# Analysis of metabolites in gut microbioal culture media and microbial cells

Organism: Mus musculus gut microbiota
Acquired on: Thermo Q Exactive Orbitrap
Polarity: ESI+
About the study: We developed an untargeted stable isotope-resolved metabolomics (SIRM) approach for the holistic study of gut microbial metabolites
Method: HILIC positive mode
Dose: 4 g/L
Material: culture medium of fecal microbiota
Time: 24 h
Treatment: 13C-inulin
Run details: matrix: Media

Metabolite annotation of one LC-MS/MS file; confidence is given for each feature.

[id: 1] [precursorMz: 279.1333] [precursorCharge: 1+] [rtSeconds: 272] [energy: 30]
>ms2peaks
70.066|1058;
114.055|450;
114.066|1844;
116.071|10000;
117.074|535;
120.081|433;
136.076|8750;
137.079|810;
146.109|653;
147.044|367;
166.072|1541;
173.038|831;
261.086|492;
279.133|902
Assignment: C14H18N2O4, [M+H]+: tyrosyl-proline or an isomer (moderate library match). NC(Cc1ccc(O)cc1)C(=O)N1CCCC1C(=O)O. Compound class: Organic acids and derivatives > Carboxylic acids and derivatives.
Peak assignments: 279.133: C14H19N2O4+ precursor; 147.044: C9H7O2+; 136.076: C8H10NO+; 120.081: C8H10N+; 116.071: C5H10NO2+; 114.055: C5H8NO2+; 70.066: C4H8N+

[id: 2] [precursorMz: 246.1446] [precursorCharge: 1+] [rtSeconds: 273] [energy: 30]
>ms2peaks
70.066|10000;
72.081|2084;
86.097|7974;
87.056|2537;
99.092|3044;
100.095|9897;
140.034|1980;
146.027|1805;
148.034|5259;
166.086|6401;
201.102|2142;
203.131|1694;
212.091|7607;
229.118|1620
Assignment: Ion C10H20N3O4+, likely [M+H]+ of C10H19N3O4; structure open. Class: Carboxylic acids and derivatives.
Peak assignments: 229.118: C10H17N2O4+ (NH3 lost); 166.086: C9H12NO2+ (CH8N2O2 lost); 99.092: C5H11N2+; 87.056: C3H7N2O+; 86.097: C5H12N+; 72.081: C4H10N+; 70.066: C4H8N+

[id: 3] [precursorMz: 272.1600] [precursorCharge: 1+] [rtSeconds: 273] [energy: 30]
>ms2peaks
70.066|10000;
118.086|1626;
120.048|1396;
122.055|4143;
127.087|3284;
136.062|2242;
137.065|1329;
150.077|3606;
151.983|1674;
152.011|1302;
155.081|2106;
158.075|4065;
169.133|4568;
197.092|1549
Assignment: Ion C12H22N3O4+, likely [M+H]+ of C12H21N3O4; structure open.
Ranked candidates for C12H21N3O4 [M+H]+: Pro-Gly-Val, CC(C)C(NC(=O)CNC(=O)C1CCCN1)C(=O)O (0.10); none of these (0.90)
Peak assignments: 197.092: C9H13N2O3+ (C3H9NO lost); 169.133: C9H17N2O+; 155.081: C7H11N2O2+; 150.077: C5H12NO4+; 127.087: C6H11N2O+; 118.086: C5H12NO2+; 70.066: C4H8N+

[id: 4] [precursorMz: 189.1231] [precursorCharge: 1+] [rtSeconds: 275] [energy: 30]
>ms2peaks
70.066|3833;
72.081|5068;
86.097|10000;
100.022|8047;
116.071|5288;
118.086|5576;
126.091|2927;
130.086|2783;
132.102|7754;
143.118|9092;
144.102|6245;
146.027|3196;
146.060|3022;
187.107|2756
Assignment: Ion C8H17N2O3+, likely [M+H]+ of C8H16N2O3; structure open.
Peak assignments: 144.102: C7H14NO2+ (CH3NO lost); 143.118: C7H15N2O+ (CH2O2 lost); 132.102: C6H14NO2+ (C2H3NO lost); 130.086: C6H12NO2+ (C2H5NO lost); 126.091: C7H12NO+ (CH5NO2 lost); 118.086: C5H12NO2+ (C3H5NO lost); 116.071: C5H10NO2+ (C3H7NO lost); 86.097: C5H12N+; 72.081: C4H10N+; 70.066: C4H8N+

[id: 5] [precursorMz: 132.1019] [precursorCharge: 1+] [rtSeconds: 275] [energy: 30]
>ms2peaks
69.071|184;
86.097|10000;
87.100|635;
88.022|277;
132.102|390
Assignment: Ion C6H14NO2+, likely [M+H]+ of C6H13NO2; structure open. Class: Carboxylic acids and derivatives.
Ranked candidates for C6H13NO2 [M+H]+: 2-(propylamino)propanoic acid, CCCNC(C)C(=O)O (0.05); Leucine, CC(C)CC(N)C(=O)O (0.05); none of these (0.90)
Peak assignments: 132.102: C6H14NO2+ precursor; 86.097: C5H12N+ (CH2O2 lost)

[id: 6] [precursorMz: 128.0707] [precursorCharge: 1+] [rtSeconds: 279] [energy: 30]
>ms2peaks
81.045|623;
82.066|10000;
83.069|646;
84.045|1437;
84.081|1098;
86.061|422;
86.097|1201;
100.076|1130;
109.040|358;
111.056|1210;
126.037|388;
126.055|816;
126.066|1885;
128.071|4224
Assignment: Composition C6H10NO2+; not identified further.
Peak assignments: 128.071: C6H10NO2+ precursor; 100.076: C5H10NO+ (CO lost); 86.061: C4H8NO+ (C2H2O lost); 84.081: C5H10N+ (CO2 lost); 84.045: C4H6NO+ (C2H4O lost); 82.066: C5H8N+ (CH2O2 lost)

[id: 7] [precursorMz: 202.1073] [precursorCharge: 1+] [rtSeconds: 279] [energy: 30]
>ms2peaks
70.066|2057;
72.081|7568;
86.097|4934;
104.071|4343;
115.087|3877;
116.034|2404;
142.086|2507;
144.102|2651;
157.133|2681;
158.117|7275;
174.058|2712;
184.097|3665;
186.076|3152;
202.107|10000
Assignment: Composition C9H16NO4+; not identified further.
Peak assignments: 202.107: C9H16NO4+ precursor; 186.076: C8H12NO4+ (CH4 lost); 184.097: C9H14NO3+ (H2O lost); 158.117: C8H16NO2+ (CO2 lost); 144.102: C7H14NO2+ (C2H2O2 lost); 142.086: C7H12NO2+ (C2H4O2 lost); 116.034: C4H6NO3+ (C5H10O lost); 104.071: C4H10NO2+ (C5H6O2 lost); 86.097: C5H12N+; 72.081: C4H10N+; 70.066: C4H8N+

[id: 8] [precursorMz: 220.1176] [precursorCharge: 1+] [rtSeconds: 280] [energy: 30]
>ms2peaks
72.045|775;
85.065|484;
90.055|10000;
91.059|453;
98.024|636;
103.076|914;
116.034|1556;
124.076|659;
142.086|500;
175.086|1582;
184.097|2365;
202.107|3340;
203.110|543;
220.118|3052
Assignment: [M+H]+ of pantothenic acid (C9H17NO5); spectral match. CC(C)(CO)C(O)C(=O)NCCC(=O)O. (Organic oxygen compounds / Organooxygen compounds).
Peak assignments: 220.118: C9H18NO5+ precursor; 202.107: C9H16NO4+ (H2O lost); 184.097: C9H14NO3+ (2 H2O lost); 142.086: C7H12NO2+ (C2H6O3 lost); 124.076: C7H10NO+ (C2H8O4 lost); 116.034: C4H6NO3+; 103.076: C5H11O2+; 98.024: C4H4NO2+; 90.055: C3H8NO2+; 85.065: C5H9O+; 72.045: C3H6NO+

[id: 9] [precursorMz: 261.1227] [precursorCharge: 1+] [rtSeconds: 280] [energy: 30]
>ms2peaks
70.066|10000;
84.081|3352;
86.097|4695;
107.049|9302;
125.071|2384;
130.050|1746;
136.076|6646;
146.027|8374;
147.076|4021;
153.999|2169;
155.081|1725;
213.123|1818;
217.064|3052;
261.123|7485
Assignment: [M+H]+ of C14H16N2O3: cyclo(tyrosyl-prolyl), O=C1NC(Cc2ccc(O)cc2)C(=O)N2CCCC12, or an isomer much like it. Class: Carboxylic acids and derivatives.
Ranked candidates for C14H16N2O3 [M+H]+: cyclo(tyrosyl-prolyl), O=C1NC(Cc2ccc(O)cc2)C(=O)N2CCCC12 (0.31); none of these (0.69)
Peak assignments: 261.123: C14H17N2O3+ precursor; 155.081: C7H11N2O2+; 147.076: C5H11N2O3+; 136.076: C8H10NO+; 130.050: C5H8NO3+; 125.071: C6H9N2O+; 107.049: C7H7O+; 86.097: C5H12N+; 84.081: C5H10N+; 70.066: C4H8N+

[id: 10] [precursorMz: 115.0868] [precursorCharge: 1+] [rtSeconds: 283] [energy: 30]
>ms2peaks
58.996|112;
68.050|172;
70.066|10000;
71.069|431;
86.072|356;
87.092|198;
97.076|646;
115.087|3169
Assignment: Composition C5H11N2O+; not identified further.
Peak assignments: 115.087: C5H11N2O+ precursor; 97.076: C5H9N2+ (H2O lost); 70.066: C4H8N+ (CH3NO lost)

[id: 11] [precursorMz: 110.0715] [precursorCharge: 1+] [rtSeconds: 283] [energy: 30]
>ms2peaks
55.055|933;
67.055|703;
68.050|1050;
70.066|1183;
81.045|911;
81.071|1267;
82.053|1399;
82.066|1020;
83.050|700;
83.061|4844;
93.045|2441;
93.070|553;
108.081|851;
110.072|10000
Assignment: Composition C5H8N3+; not identified further. Possibly formed in the source.
Peak assignments: 110.072: C5H8N3+ precursor; 93.045: C5H5N2+ (NH3 lost); 83.061: C4H7N2+ (HCN lost); 81.045: C4H5N2+ (CH3N lost); 70.066: C4H8N+ (CN2 lost); 68.050: C4H6N+ (CH2N2 lost); 55.055: C4H7+ (CHN3 lost)

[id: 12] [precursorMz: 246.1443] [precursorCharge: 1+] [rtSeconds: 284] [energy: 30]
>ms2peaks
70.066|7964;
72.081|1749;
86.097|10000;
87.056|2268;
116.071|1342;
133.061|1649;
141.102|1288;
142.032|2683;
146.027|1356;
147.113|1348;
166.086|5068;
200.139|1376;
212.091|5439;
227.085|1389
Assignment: Ion C10H20N3O4+, likely [M+H]+ of C10H19N3O4; structure open. Class: Carboxylic acids and derivatives.
Peak assignments: 200.139: C9H18N3O2+ (CH2O2 lost); 166.086: C9H12NO2+ (CH8N2O2 lost); 147.113: C6H15N2O2+ (C4H5NO2 lost); 141.102: C7H13N2O+; 133.061: C4H9N2O3+; 116.071: C5H10NO2+; 87.056: C3H7N2O+; 86.097: C5H12N+; 72.081: C4H10N+; 70.066: C4H8N+
